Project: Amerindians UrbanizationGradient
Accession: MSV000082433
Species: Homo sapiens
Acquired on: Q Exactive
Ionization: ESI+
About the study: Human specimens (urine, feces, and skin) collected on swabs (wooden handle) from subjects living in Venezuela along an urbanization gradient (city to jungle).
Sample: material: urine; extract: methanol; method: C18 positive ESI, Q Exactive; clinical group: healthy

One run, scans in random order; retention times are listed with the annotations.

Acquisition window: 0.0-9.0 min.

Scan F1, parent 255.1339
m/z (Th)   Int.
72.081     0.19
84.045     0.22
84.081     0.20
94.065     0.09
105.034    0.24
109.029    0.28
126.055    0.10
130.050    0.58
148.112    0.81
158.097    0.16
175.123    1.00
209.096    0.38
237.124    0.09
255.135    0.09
Ion C12H19N2O4+, likely [M+H]+ of C12H18N2O4; structure open. Likely class: Carboxylic acids and derivatives. Confidence 0.94. Retention 0.63 min.
Annotated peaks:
  72.081 C4H10N+
  84.045 C4H6NO+
  84.081 C5H10N+
  94.065 C6H8N+
  105.034 C7H5O+
  109.029 C6H5O2+
  126.055 C6H8NO2+
  130.050 C5H8NO3+
  148.112 C10H14N+
  158.097 C11H12N+ (loss of CH7NO4)
  175.123 C11H15N2+ (loss of CH4O4)
  237.124 C12H17N2O3+ (loss of H2O)
  255.135 C12H19N2O4+ (precursor)
Structure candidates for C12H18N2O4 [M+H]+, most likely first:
  pyrraline, NC(CCCCn1c(C=O)ccc1CO)C(=O)O: 20%
  CCC=CC=CC(=O)NC(CCC(N)=O)C(=O)O (in silico): 3%
  something else: 77%

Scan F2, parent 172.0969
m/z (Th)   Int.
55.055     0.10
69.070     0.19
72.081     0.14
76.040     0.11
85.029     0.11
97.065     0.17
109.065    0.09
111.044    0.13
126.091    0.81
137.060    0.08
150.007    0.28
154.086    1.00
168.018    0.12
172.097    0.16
The ion is C8H14NO3+. Confidence 1.00. Retention 0.93 min.
Annotated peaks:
  55.055 C4H7+
  69.070 C5H9+
  72.081 C4H10N+
  76.040 C2H6NO2+ (loss of C6H8O)
  85.029 C4H5O2+ (loss of C4H9NO)
  97.065 C6H9O+ (loss of C2H5NO2)
  109.065 C7H9O+ (loss of CH5NO2)
  111.044 C6H7O2+ (loss of C2H7NO)
  126.091 C7H12NO+ (loss of CH2O2)
  137.060 C8H9O2+ (loss of H2O + NH3)
  154.086 C8H12NO2+ (loss of H2O)
  172.097 C8H14NO3+ (precursor)

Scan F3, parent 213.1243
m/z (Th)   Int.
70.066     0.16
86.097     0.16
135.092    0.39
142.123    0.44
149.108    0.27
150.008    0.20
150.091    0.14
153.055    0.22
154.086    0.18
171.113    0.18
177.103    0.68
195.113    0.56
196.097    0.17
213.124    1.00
Ion C10H17N2O3+, likely [M+H]+ of C10H16N2O3; structure open. Confidence 0.83. Retention 0.93 min.
Annotated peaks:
  70.066 C4H8N+
  86.097 C5H12N+
  135.092 C8H11N2+ (loss of C2H6O3)
  142.123 C8H16NO+ (loss of C2HNO2)
  149.108 C9H13N2+ (loss of CH2O2 + H2O)
  150.091 C9H12NO+ (loss of CH5NO2)
  153.055 C8H9O3+ (loss of C2H8N2)
  154.086 C8H12NO2+ (loss of C2H5NO)
  171.113 C8H15N2O2+ (loss of C2H2O)
  177.103 C10H13N2O+ (loss of 2 H2O)
  195.113 C10H15N2O2+ (loss of H2O)
  196.097 C10H14NO3+ (loss of NH3)
  213.124 C10H17N2O3+ (precursor)

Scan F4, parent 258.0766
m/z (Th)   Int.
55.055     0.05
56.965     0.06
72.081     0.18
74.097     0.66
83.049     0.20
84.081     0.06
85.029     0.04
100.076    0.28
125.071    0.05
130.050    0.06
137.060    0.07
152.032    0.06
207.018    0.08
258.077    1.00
Ion C9H17NNaO4S+, likely [M+Na]+ of C9H17NO4S; structure open. Likely class: Carboxylic acids and derivatives. This ion alone may not settle the call. Confidence 0.92. Retention 0.74 min.
Annotated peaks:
  55.055 C4H7+
  72.081 C4H10N+
  74.097 C4H12N+
  83.049 C5H7O+
  84.081 C5H10N+
  85.029 C4H5O2+
  100.076 C5H10NO+
  130.050 C5H8NO3+
  137.060 C8H9O2+
  152.032 C5H7NNaO3+
  258.077 C9H17NNaO4S+ (precursor)

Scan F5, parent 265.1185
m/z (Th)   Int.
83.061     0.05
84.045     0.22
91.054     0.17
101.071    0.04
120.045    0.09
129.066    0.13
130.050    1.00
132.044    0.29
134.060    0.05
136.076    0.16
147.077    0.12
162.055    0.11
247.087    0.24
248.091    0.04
Ion C13H17N2O4+, likely [M+H]+ of C13H16N2O4; structure open. Confidence 0.79. Retention 1.31 min.
Annotated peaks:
  83.061 C4H7N2+
  84.045 C4H6NO+
  91.054 C7H7+
  120.045 C7H6NO+
  129.066 C5H9N2O2+
  130.050 C5H8NO3+
  132.044 C8H6NO+
  134.060 C8H8NO+
  136.076 C8H10NO+
  147.077 C5H11N2O3+
  162.055 C9H8NO2+
Structure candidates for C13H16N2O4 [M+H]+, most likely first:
  Phenylacetylglutamine, NC(=O)CCC(NC(=O)Cc1ccccc1)C(=O)O: 10%
  something else: 90%

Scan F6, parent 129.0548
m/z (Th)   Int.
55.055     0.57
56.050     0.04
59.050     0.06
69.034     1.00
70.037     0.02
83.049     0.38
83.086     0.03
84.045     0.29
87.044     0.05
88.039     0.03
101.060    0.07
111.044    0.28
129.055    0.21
The ion is C6H9O3+. Confidence 1.00. Retention 1.20 min.
Annotated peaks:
  55.055 C4H7+ (loss of C2H2O3)
  59.050 C3H7O+ (loss of C3H2O2)
  69.034 C4H5O+ (loss of C2H4O2)
  83.049 C5H7O+ (loss of CH2O2)
  87.044 C4H7O2+ (loss of C2H2O)
  101.060 C5H9O2+ (loss of CO)
  111.044 C6H7O2+ (loss of H2O)
  129.055 C6H9O3+ (precursor)

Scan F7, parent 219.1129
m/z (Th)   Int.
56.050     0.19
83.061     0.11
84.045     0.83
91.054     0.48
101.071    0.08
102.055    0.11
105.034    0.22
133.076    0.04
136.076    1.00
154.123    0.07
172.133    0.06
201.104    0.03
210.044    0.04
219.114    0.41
Ion C12H15N2O2+, likely [M+H]+ of C12H14N2O2; structure open. Confidence 0.85. Retention 1.51 min.
Annotated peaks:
  56.050 C3H6N+
  83.061 C4H7N2+
  84.045 C4H6NO+
  91.054 C7H7+
  101.071 C4H9N2O+
  102.055 C4H8NO2+
  105.034 C7H5O+
  136.076 C8H10NO+ (loss of C4H5NO)
  219.114 C12H15N2O2+ (precursor)

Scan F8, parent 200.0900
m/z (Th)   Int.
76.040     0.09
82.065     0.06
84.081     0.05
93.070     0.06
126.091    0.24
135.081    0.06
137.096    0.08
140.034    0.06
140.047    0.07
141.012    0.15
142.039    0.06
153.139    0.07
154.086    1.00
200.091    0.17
The ion is C9H14NO4+. Confidence 0.99. Retention 0.96 min.
Annotated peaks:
  76.040 C2H6NO2+
  82.065 C5H8N+
  84.081 C5H10N+
  93.070 C7H9+
  126.091 C7H12NO+ (loss of C2H2O3)
  140.034 C6H6NO3+ (loss of C3H8O)
  154.086 C8H12NO2+ (loss of CH2O2)
  200.091 C9H14NO4+ (precursor)

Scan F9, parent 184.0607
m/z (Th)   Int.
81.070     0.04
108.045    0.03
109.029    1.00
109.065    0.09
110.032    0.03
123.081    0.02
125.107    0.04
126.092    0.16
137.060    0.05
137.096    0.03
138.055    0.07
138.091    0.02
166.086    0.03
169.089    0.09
The ion is C8H10NO4+. Likely class: Carboxylic acids and derivatives. Confidence 1.00. Retention 1.15 min.
Annotated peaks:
  109.029 C6H5O2+ (loss of C2H5NO2)
  109.065 C7H9O+ (loss of CHNO3)
  138.055 C7H8NO2+ (loss of CH2O2)

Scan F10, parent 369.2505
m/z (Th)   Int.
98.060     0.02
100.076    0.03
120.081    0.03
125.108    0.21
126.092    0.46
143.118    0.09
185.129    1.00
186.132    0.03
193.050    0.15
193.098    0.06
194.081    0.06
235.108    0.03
The ion is C18H33N4O4+. Confidence 0.95. Retention 0.76 min.
Annotated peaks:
  125.108 C7H13N2+
  126.092 C7H12NO+
  143.118 C7H15N2O+
  185.129 C9H17N2O2+
  193.050 C10H9O4+
  193.098 C10H13N2O2+
  194.081 C10H12NO3+

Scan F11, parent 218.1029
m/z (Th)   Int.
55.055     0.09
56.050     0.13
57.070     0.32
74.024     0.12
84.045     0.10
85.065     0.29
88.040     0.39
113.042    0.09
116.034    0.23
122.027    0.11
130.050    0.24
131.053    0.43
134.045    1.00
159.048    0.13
Ion C9H16NO5+, likely [M+H]+ of C9H15NO5; structure open. Likely class: Carboxylic acids and derivatives. Confidence 0.96. Retention 1.15 min.
Annotated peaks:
  55.055 C4H7+
  56.050 C3H6N+
  57.070 C4H9+
  74.024 C2H4NO2+
  84.045 C4H6NO+
  85.065 C5H9O+
  88.040 C3H6NO2+
  116.034 C4H6NO3+
  130.050 C5H8NO3+ (loss of C4H8O2)
  134.045 C4H8NO4+ (loss of C5H8O)
Structure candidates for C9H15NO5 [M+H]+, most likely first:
  2-(pentanoylamino)butanedioic acid, CCCCC(=O)NC(CC(=O)O)C(=O)O (in silico): 20%
  2-(3-methylbutanoylamino)butanedioic acid, CC(C)CC(=O)NC(CC(=O)O)C(=O)O: 6%
  something else: 74%

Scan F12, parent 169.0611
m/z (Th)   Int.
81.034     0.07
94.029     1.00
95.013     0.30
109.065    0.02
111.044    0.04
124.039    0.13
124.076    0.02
Ion C7H9N2O3+, likely [M+H]+ of C7H8N2O3; structure open. Confidence 0.88. Retention 0.75 min.
Annotated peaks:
  81.034 C5H5O+ (loss of C2H4N2O2)
  94.029 C5H4NO+ (loss of C2H5NO2)
  95.013 C5H3O2+ (loss of C2H6N2O)
  124.039 C6H6NO2+ (loss of CH3NO)

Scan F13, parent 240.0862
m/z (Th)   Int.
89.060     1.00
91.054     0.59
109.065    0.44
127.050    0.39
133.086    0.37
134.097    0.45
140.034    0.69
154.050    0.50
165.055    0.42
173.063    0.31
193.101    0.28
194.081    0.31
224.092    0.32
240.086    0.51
Best ion formula, uncertain: C11H14NO5+. Confidence 0.70. Retention 0.83 min.
Annotated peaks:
  89.060 C4H9O2+
  91.054 C7H7+
  109.065 C7H9O+
  134.097 C9H12N+
  140.034 C6H6NO3+
  154.050 C7H8NO3+ (loss of C4H6O2)
  165.055 C9H9O3+ (loss of C2H5NO2)
  194.081 C10H12NO3+ (loss of CH2O2)
  240.086 C11H14NO5+ (precursor)

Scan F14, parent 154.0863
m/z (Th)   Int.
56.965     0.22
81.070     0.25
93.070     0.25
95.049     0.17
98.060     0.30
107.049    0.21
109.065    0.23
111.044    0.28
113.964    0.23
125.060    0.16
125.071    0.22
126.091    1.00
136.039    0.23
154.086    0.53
The ion is C8H12NO2+. Confidence 1.00. Retention 0.99 min.
Annotated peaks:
  81.070 C6H9+ (loss of C2H3NO2)
  93.070 C7H9+ (loss of CH3NO2)
  95.049 C6H7O+ (loss of C2H5NO)
  98.060 C5H8NO+ (loss of C3H4O)
  107.049 C7H7O+ (loss of CH5NO)
  109.065 C7H9O+ (loss of CH3NO)
  111.044 C6H7O2+ (loss of C2H5N)
  125.060 C7H9O2+ (loss of CH3N)
  126.091 C7H12NO+ (loss of CO)
  154.086 C8H12NO2+ (precursor)

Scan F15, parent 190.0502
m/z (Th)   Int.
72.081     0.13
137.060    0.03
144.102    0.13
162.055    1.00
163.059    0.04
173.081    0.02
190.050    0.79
Ion C10H8NO3+, likely [M+H]+ of C10H7NO3; structure open. Confidence 0.97. Retention 1.43 min.
Annotated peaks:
  162.055 C9H8NO2+ (loss of CO)
  190.050 C10H8NO3+ (precursor)
Structure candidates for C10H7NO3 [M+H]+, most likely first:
  Kynurenic acid, O=C(O)c1cc(=O)c2ccccc2[nH]1: 30%
  8-hydroxy-2-quinolinecarboxylic acid, O=C(O)c1ccc2cccc(O)c2n1: 5%
  something else: 65%

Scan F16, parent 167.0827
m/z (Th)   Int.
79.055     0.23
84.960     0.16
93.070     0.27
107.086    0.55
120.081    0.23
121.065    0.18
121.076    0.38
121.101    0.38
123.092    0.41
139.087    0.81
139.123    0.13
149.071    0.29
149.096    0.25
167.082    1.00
Ion C8H11N2O2+, likely [M+H]+ of C8H10N2O2; structure open. Confidence 0.94. Retention 1.33 min.
Annotated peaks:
  79.055 C6H7+ (loss of C2H4N2O2)
  93.070 C7H9+ (loss of CH2N2O2)
  121.076 C7H9N2+ (loss of CH2O2)
  123.092 C7H11N2+ (loss of CO2)
  139.087 C7H11N2O+ (loss of CO)
  149.071 C8H9N2O+ (loss of H2O)
  167.082 C8H11N2O2+ (precursor)
